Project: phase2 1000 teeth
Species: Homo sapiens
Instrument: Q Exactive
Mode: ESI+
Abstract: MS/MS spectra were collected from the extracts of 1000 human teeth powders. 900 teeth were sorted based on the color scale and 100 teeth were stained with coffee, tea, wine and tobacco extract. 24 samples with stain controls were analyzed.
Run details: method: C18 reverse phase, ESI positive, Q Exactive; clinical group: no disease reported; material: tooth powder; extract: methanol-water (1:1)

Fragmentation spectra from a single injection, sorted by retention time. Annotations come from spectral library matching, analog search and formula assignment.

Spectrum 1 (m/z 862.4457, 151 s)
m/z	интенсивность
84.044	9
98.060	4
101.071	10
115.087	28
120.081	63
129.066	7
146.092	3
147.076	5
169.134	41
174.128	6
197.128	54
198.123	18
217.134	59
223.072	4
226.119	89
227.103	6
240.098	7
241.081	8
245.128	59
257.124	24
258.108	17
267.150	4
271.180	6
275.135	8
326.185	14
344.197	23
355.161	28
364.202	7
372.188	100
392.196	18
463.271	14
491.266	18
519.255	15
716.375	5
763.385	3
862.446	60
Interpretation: Likely formula C43H59N9O10 ([M+H]+, ion C43H60N9O10+).
Fragment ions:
m/z 862.446 C43H60N9O10+ precursor
m/z 716.375 C38H50N7O7+ (loss of C5H10N2O3)
m/z 519.255 C24H35N6O7+
m/z 392.196 C23H26N3O3+
m/z 364.202 C22H26N3O2+
m/z 355.161 C15H23N4O6+
m/z 344.197 C19H26N3O3+
m/z 326.185 C17H22N6O+•
m/z 275.135 C10H19N4O5+
m/z 271.180 C17H23N2O+
m/z 258.108 C10H16N3O5+
m/z 257.124 C10H17N4O4+
m/z 245.128 C14H17N2O2+
m/z 241.081 C10H13N2O5+
m/z 227.103 C10H15N2O4+
m/z 226.119 C10H16N3O3+
m/z 217.134 C13H17N2O+
m/z 198.123 C9H16N3O2+
m/z 197.128 C10H17N2O2+
m/z 174.128 C12H16N+
m/z 169.134 C9H17N2O+
m/z 147.076 C5H11N2O3+
m/z 129.066 C5H9N2O2+
m/z 120.081 C8H10N+
m/z 115.087 C5H11N2O+
m/z 101.071 C4H9N2O+
m/z 98.060 C5H8NO+
m/z 84.044 C4H6NO+
Chance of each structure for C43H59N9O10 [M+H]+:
CC(C)C(N)C(=O)N1CCCC1C(=O)NC(Cc1ccccc1)C(=O)NC(Cc1ccccc1)C(=O)N1CCCC1C(=O)NC(CCC(N)=O)C(=O)NC(CCC(N)=O)C(=O)O (in silico): 21%
none of these: 79%

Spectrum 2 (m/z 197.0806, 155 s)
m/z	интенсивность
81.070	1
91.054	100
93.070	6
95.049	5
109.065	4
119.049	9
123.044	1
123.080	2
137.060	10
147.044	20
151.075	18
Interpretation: Ion formula C10H13O4+; adduct and structure open.
Fragment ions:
m/z 151.075 C9H11O2+ (loss of CH2O2)
m/z 147.044 C9H7O2+ (loss of CH6O2)
m/z 137.060 C8H9O2+ (loss of C2H4O2)
m/z 119.049 C8H7O+ (loss of C2H6O3)
m/z 95.049 C6H7O+ (loss of C4H6O3)
m/z 93.070 C7H9+ (loss of C3H4O4)
m/z 91.054 C7H7+ (loss of C3H6O4)

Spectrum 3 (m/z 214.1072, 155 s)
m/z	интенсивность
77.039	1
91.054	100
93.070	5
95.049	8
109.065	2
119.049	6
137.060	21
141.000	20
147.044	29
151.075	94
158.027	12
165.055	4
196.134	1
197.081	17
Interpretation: Ion formula C10H16NO4+; adduct and structure open.
Fragment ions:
m/z 197.081 C10H13O4+ (loss of NH3)
m/z 151.075 C9H11O2+ (loss of CH5NO2)
m/z 147.044 C9H7O2+ (loss of CH9NO2)
m/z 137.060 C8H9O2+ (loss of C2H7NO2)
m/z 119.049 C8H7O+ (loss of C2H9NO3)
m/z 95.049 C6H7O+ (loss of C4H9NO3)
m/z 93.070 C7H9+ (loss of C3H7NO4)
m/z 91.054 C7H7+ (loss of C3H9NO4)

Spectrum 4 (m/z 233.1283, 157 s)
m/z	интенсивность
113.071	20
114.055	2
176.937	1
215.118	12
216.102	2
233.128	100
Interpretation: Likely formula C13H16N2O2 ([M+H]+, ion C13H17N2O2+).
Fragment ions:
m/z 233.128 C13H17N2O2+ precursor
m/z 216.102 C13H14NO2+ (loss of NH3)
m/z 215.118 C13H15N2O+ (loss of H2O)
m/z 114.055 C5H8NO2+ (loss of C8H9N)
m/z 113.071 C5H9N2O+ (loss of C8H8O)
Chance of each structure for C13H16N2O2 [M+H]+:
1-methyl-3-(2-oxo-3-phenylpropyl)imidazolidin-2-one, CN1CCN(CC(=O)Cc2ccccc2)C1=O: 12%
c1ccc(C2COC(C3=NCCN3)CO2)cc1: 5%
none of these: 83%

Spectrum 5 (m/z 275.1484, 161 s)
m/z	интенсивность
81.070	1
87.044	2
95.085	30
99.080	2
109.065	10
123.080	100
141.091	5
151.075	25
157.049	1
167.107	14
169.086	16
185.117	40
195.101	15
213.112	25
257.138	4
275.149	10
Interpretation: Ion formula C13H23O6+; adduct and structure open.
Fragment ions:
m/z 275.149 C13H23O6+ precursor
m/z 213.112 C11H17O4+ (loss of C2H6O2)
m/z 195.101 C11H15O3+ (loss of C2H8O3)
m/z 185.117 C10H17O3+ (loss of C3H6O3)
m/z 169.086 C9H13O3+ (loss of C4H10O3)
m/z 167.107 C10H15O2+ (loss of C3H8O4)
m/z 151.075 C9H11O2+ (loss of C4H12O4)
m/z 141.091 C8H13O2+ (loss of C5H10O4)
m/z 123.080 C8H11O+ (loss of C5H12O5)
m/z 109.065 C7H9O+ (loss of C6H14O5)
m/z 95.085 C7H11+ (loss of C6H12O6)

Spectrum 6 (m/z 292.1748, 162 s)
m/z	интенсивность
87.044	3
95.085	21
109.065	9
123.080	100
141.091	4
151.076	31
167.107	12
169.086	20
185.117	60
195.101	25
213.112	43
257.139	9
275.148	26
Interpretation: Ion formula C13H26NO6+; adduct and structure open.
Fragment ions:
m/z 275.148 C13H23O6+ (loss of NH3)
m/z 257.139 C13H21O5+ (loss of H2O + NH3)
m/z 213.112 C11H17O4+ (loss of C2H9NO2)
m/z 195.101 C11H15O3+ (loss of C2H11NO3)
m/z 185.117 C10H17O3+ (loss of C3H9NO3)
m/z 167.107 C10H15O2+ (loss of C3H11NO4)
m/z 151.076 C9H11O2+ (loss of C4H15NO4)
m/z 141.091 C8H13O2+ (loss of C5H13NO4)
m/z 123.080 C8H11O+ (loss of C5H15NO5)
m/z 109.065 C7H9O+ (loss of C6H17NO5)
m/z 95.085 C7H11+ (loss of C6H15NO6)

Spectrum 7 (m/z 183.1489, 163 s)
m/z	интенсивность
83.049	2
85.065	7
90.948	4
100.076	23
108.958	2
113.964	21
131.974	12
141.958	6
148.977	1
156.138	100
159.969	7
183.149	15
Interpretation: Likely formula C10H18N2O ([M+H]+, ion C10H19N2O+).
Fragment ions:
m/z 183.149 C10H19N2O+ precursor
m/z 156.138 C9H18NO+ (loss of HCN)
m/z 100.076 C5H10NO+ (loss of C5H9N)
m/z 85.065 C5H9O+ (loss of C5H10N2)

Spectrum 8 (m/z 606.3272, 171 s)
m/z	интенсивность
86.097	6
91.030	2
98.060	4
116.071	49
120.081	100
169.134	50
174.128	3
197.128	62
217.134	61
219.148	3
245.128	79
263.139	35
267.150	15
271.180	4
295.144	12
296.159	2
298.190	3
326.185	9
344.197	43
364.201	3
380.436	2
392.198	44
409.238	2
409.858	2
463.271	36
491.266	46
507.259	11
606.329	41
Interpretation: Likely formula C33H43N5O6 ([M+H]+, ion C33H44N5O6+).
Fragment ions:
m/z 606.329 C33H44N5O6+ precursor
m/z 507.259 C28H35N4O5+ (loss of C5H9NO)
m/z 491.266 C28H35N4O4+ (loss of C5H9NO2)
m/z 463.271 C27H35N4O3+ (loss of C6H9NO3)
m/z 344.197 C19H26N3O3+
m/z 326.185 C19H24N3O2+
m/z 295.144 C18H19N2O2+
m/z 267.150 C17H19N2O+
m/z 263.139 C14H19N2O3+
m/z 245.128 C14H17N2O2+
m/z 217.134 C13H17N2O+
m/z 197.128 C10H17N2O2+
m/z 169.134 C9H17N2O+
m/z 120.081 C8H10N+
m/z 116.071 C5H10NO2+
m/z 86.097 C5H12N+
Chance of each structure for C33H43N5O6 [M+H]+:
CC(C)C(N)C(=O)N1CCCC1C(=O)NC(Cc1ccccc1)C(=O)NC(Cc1ccccc1)C(=O)N1CCCC1C(=O)O (in silico): 22%
none of these: 78%

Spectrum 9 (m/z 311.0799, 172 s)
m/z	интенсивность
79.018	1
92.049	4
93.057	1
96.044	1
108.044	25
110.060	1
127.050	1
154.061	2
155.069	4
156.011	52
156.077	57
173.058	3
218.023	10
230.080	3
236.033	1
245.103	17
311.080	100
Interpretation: [M+H]+, C12H14N4O4S, c1cc(S(=O)(=O)Nc2cc(OC)nc(OC)n2)ccc1N, Sulfadimethoxine [level 2].
Fragment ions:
m/z 311.080 C12H15N4O4S+ precursor
m/z 245.103 C12H13N4O2+ (loss of H2O2S)
m/z 218.023 C6H8N3O4S+ (piece *S(=O)(=O)Nc1cc(OC)nc(OC)n1)
m/z 156.077 C6H10N3O2+ (piece *Nc1cc(OC)nc(OC)n1)
m/z 156.011 C6H6NO2S+ (piece *S(=O)(=O)c1ccc(N)cc1)
m/z 154.061 C6H8N3O2+ (piece *Nc1cc(OC)nc(OC)n1)
m/z 127.050 C5H7N2O2+ (loss of C7H8N2O2S)
m/z 110.060 C6H8NO+
m/z 108.044 C6H6NO+
m/z 92.049 C6H6N+ (piece *c1ccc(N)cc1)

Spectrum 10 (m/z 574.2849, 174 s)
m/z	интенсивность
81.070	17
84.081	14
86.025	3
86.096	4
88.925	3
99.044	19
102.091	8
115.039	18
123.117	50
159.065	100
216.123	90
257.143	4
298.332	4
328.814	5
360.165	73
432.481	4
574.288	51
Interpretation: Tentative composition C27H44NO12+.
Fragment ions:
m/z 574.288 C27H44NO12+ precursor
m/z 360.165 C16H26NO8+
m/z 216.123 C10H18NO4+
m/z 159.065 C7H11O4+
m/z 123.117 C9H15+
m/z 115.039 C5H7O3+
m/z 102.091 C5H12NO+
m/z 99.044 C5H7O2+
m/z 86.096 C5H12N+
m/z 84.081 C5H10N+
m/z 81.070 C6H9+

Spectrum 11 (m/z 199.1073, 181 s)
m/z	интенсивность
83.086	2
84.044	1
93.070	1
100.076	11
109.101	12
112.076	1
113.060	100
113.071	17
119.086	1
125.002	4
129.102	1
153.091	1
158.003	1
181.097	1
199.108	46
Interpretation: Likely formula C9H14N2O3 ([M+H]+, ion C9H15N2O3+).
Fragment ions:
m/z 199.108 C9H15N2O3+ precursor
m/z 113.071 C5H9N2O+ (loss of C4H6O2)
m/z 113.060 C6H9O2+ (loss of C3H6N2O)
m/z 109.101 C8H13+ (loss of CH2N2O3)
m/z 100.076 C5H10NO+ (loss of C4H5NO2)

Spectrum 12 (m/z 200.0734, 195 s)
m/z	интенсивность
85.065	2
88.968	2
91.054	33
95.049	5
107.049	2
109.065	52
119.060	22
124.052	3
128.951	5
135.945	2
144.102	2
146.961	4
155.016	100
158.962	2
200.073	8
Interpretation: Ion formula C9H14NO2S+; adduct and structure open.
Fragment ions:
m/z 200.073 C9H14NO2S+ precursor
m/z 155.016 C7H7O2S+ (loss of C2H7N)
m/z 109.065 C7H9O+ (loss of C2H5NOS)
m/z 95.049 C6H7O+ (loss of C3H7NOS)
m/z 91.054 C7H7+ (loss of C2H7NO2S)

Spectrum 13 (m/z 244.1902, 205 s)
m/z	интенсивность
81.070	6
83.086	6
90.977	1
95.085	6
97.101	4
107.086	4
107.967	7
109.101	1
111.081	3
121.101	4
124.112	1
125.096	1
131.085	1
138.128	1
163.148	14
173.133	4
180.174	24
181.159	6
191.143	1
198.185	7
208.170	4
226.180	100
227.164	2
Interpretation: Likely formula C13H25NO3 ([M+H]+, ion C13H26NO3+). Class: Fatty Acyls.
Fragment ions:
m/z 226.180 C13H24NO2+ (loss of H2O)
m/z 198.185 C12H24NO+ (loss of CH2O2)
m/z 181.159 C12H21O+ (loss of CH5NO2)
m/z 180.174 C12H22N+ (loss of CH2O2 + H2O)
m/z 173.133 C13H17+ (loss of H9NO3)
m/z 163.148 C12H19+ (loss of CH7NO3)
m/z 121.101 C9H13+ (loss of C4H13NO3)
m/z 107.086 C8H11+ (loss of C5H15NO3)
m/z 97.101 C7H13+ (loss of C6H13NO3)
m/z 95.085 C7H11+ (loss of C6H15NO3)
m/z 83.086 C6H11+ (loss of C7H15NO3)
m/z 81.070 C6H9+ (loss of C7H17NO3)
Chance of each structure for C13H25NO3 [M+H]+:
13-amino-13-oxotridecanoic acid, NC(=O)CCCCCCCCCCCC(=O)O (in silico): 21%
none of these: 79%

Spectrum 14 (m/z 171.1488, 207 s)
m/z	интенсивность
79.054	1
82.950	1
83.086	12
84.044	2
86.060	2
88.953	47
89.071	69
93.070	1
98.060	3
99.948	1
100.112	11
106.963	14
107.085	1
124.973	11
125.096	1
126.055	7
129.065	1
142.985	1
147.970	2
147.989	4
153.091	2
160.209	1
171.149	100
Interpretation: Likely formula C9H18N2O ([M+H]+, ion C9H19N2O+).
Fragment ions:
m/z 171.149 C9H19N2O+ precursor
m/z 100.112 C6H14N+ (loss of C3H5NO)
m/z 98.060 C5H8NO+ (loss of C4H11N)
m/z 89.071 C3H9N2O+ (loss of C6H10)
m/z 83.086 C6H11+ (loss of C3H8N2O)
Chance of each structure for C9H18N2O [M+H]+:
2-amino-N-cyclohexylpropanamide, CC(N)C(=O)NC1CCCCC1: 14%
1-Cyclohexyl-3-ethylurea, CCNC(=O)NC1CCCCC1: 6%
none of these: 80%

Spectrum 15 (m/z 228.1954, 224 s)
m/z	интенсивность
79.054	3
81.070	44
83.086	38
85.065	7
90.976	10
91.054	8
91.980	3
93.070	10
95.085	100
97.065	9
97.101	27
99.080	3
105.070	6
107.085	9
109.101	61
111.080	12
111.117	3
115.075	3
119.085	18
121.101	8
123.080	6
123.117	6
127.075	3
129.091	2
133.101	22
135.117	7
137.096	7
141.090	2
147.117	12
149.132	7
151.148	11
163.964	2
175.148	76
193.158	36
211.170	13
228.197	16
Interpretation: Ion formula C13H26NO2+; adduct and structure open.
Fragment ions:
m/z 228.197 C13H26NO2+ precursor
m/z 211.170 C13H23O2+ (loss of NH3)
m/z 193.158 C13H21O+ (loss of H2O + NH3)
m/z 175.148 C13H19+ (loss of 2 H2O + NH3)
m/z 151.148 C11H19+ (loss of C2H7NO2)
m/z 149.132 C11H17+ (loss of C2H9NO2)
m/z 147.117 C11H15+ (loss of C2H11NO2)
m/z 135.117 C10H15+ (loss of C3H11NO2)
m/z 133.101 C10H13+ (loss of C3H13NO2)
m/z 123.117 C9H15+ (loss of C4H11NO2)
m/z 123.080 C8H11O+ (loss of C5H15NO)
m/z 121.101 C9H13+ (loss of C4H13NO2)
m/z 119.085 C9H11+ (loss of C4H15NO2)
m/z 111.080 C7H11O+ (loss of C6H15NO)
m/z 109.101 C8H13+ (loss of C5H13NO2)
m/z 107.085 C8H11+ (loss of C5H15NO2)
m/z 105.070 C8H9+ (loss of C5H17NO2)
m/z 97.101 C7H13+ (loss of C6H13NO2)
m/z 97.065 C6H9O+ (loss of C7H17NO)
m/z 95.085 C7H11+ (loss of C6H15NO2)
m/z 93.070 C7H9+ (loss of C6H17NO2)
m/z 91.054 C7H7+ (loss of C6H19NO2)
m/z 85.065 C5H9O+ (loss of C8H17NO)
m/z 83.086 C6H11+ (loss of C7H15NO2)
m/z 81.070 C6H9+ (loss of C7H17NO2)

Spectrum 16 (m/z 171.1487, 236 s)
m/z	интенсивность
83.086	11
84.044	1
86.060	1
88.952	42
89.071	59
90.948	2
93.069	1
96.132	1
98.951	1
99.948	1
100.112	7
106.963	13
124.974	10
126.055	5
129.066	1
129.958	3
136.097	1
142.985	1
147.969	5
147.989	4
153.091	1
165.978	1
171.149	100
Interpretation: Likely formula C9H18N2O ([M+H]+, ion C9H19N2O+).
Fragment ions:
m/z 171.149 C9H19N2O+ precursor
m/z 100.112 C6H14N+ (loss of C3H5NO)
m/z 89.071 C3H9N2O+ (loss of C6H10)
m/z 83.086 C6H11+ (loss of C3H8N2O)
Chance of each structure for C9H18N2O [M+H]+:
2-amino-N-cyclohexylpropanamide, CC(N)C(=O)NC1CCCCC1: 14%
1-Cyclohexyl-3-ethylurea, CCNC(=O)NC1CCCCC1: 6%
none of these: 80%

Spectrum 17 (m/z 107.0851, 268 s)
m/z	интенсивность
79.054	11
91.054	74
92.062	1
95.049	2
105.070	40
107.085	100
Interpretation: Ion formula C8H11+; adduct and structure open.
Fragment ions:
m/z 107.085 C8H11+ precursor
m/z 91.054 C7H7+ (loss of CH4)
m/z 79.054 C6H7+ (loss of C2H4)
Chance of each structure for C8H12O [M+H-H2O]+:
2,5-dimethylcyclohexa-2,4-dien-1-ol, CC1=CC=C(C)C(O)C1: 7%
1,5-dimethylcyclohexa-2,4-dien-1-ol, CC1=CC=CC(C)(O)C1: 6%
1,4-dimethylcyclohexa-2,4-dien-1-ol, CC1=CCC(C)(O)C=C1: 5%
none of these: 82%

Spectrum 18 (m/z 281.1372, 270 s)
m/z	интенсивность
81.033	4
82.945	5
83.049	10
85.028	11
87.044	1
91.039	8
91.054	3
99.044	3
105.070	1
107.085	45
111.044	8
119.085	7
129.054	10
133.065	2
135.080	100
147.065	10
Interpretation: Ion formula C15H21O5+; adduct and structure open.
Fragment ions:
m/z 147.065 C6H11O4+ (loss of C9H10O)
m/z 135.080 C9H11O+ (loss of C6H10O4)
m/z 129.054 C6H9O3+ (loss of C9H12O2)
m/z 119.085 C9H11+ (loss of C6H10O5)
m/z 111.044 C6H7O2+ (loss of C9H14O3)
m/z 107.085 C8H11+ (loss of C7H10O5)
m/z 91.039 C3H7O3+ (loss of C12H14O2)
m/z 85.028 C4H5O2+ (loss of C11H16O3)
m/z 83.049 C5H7O+ (loss of C10H14O4)
Chance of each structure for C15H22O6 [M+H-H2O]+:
Cc1ccc(C2OC(CO)C(O)C(C(O)CO)O2)cc1C: 9%
Cc1ccc(C2OCC(O)C(C(O)C(O)CO)O2)c(C)c1: 5%
none of these: 86%
